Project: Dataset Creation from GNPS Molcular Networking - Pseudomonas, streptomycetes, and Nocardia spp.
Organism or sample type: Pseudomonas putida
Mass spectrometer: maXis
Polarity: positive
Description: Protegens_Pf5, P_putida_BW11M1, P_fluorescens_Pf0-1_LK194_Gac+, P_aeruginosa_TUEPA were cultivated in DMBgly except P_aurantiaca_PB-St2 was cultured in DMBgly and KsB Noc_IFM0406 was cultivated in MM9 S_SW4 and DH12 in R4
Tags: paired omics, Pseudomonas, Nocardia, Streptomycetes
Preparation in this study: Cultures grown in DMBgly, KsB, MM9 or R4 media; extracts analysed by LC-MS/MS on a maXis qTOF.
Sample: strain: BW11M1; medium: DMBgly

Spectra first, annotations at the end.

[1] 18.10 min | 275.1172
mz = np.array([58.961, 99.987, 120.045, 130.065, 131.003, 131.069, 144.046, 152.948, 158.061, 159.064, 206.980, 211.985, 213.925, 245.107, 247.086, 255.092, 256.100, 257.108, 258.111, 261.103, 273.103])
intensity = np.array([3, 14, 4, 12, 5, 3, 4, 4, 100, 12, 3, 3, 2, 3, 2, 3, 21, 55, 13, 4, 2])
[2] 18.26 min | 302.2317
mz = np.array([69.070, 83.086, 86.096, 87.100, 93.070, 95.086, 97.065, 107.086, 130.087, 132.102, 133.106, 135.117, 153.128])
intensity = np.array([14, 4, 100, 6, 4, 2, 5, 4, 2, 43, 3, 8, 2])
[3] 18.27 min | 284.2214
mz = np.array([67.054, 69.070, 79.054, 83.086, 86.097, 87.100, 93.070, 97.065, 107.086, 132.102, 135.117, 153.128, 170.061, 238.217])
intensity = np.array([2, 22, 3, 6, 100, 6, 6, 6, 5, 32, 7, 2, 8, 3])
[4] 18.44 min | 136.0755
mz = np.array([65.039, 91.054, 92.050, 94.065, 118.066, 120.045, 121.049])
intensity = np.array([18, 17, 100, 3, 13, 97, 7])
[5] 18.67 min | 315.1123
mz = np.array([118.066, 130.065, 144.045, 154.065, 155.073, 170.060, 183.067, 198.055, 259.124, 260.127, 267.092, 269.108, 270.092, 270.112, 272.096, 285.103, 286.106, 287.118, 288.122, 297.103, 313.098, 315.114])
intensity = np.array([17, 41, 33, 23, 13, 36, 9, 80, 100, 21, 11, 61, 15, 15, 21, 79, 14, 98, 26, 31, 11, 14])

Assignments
1 (275.1172): C18H15N2O+; most likely C18H14N2O as [M+H]+. No structure assigned.
Assigned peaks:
- m/z 130.065 C9H8N+
- m/z 158.061 C10H8NO+
- m/z 256.100 C18H12N2+•
- m/z 257.108 C18H13N2+
2 (302.2317): C16H32NO4+; most likely C16H31NO4 as [M+H]+. No structure assigned. Likely class: Carboxylic acids and derivatives.
Assigned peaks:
- m/z 69.070 C5H9+
- m/z 83.086 C6H11+
- m/z 86.096 C5H12N+
- m/z 97.065 C6H9O+
- m/z 132.102 C6H14NO2+
- m/z 135.117 C10H15+
3 (284.2214): C16H30NO3+; most likely C16H29NO3 as [M+H]+. No structure assigned. Likely class: Carboxylic acids and derivatives.
Assigned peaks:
- m/z 69.070 C5H9+
- m/z 83.086 C6H11+
- m/z 86.097 C5H12N+
- m/z 93.070 C7H9+
- m/z 97.065 C6H9O+
- m/z 107.086 C8H11+
- m/z 132.102 C6H14NO2+
- m/z 135.117 C10H15+
4 (136.0755): The ion is C8H10NO+.
Assigned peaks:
- m/z 65.039 C5H5+
- m/z 91.054 C7H7+
- m/z 92.050 C6H6N+
- m/z 118.066 C8H8N+
- m/z 120.045 C7H6NO+
5 (315.1123): C20H15N2O2+; most likely C20H14N2O2 as [M+H]+. No structure assigned.
Assigned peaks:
- m/z 118.066 C8H8N+
- m/z 130.065 C9H8N+
- m/z 144.045 C9H6NO+
- m/z 154.065 C11H8N+
- m/z 155.073 C11H9N+•
- m/z 170.060 C11H8NO+
- m/z 198.055 C12H8NO2+
- m/z 259.124 C18H15N2+
- m/z 267.092 C19H11N2+
- m/z 269.108 C19H13N2+
- m/z 270.092 C19H12NO+
- m/z 272.096 C18H12N2O+•
- m/z 285.103 C19H13N2O+
- m/z 287.118 C19H15N2O+
- m/z 297.103 C20H13N2O+
- m/z 315.114 C20H15N2O2+ precursor
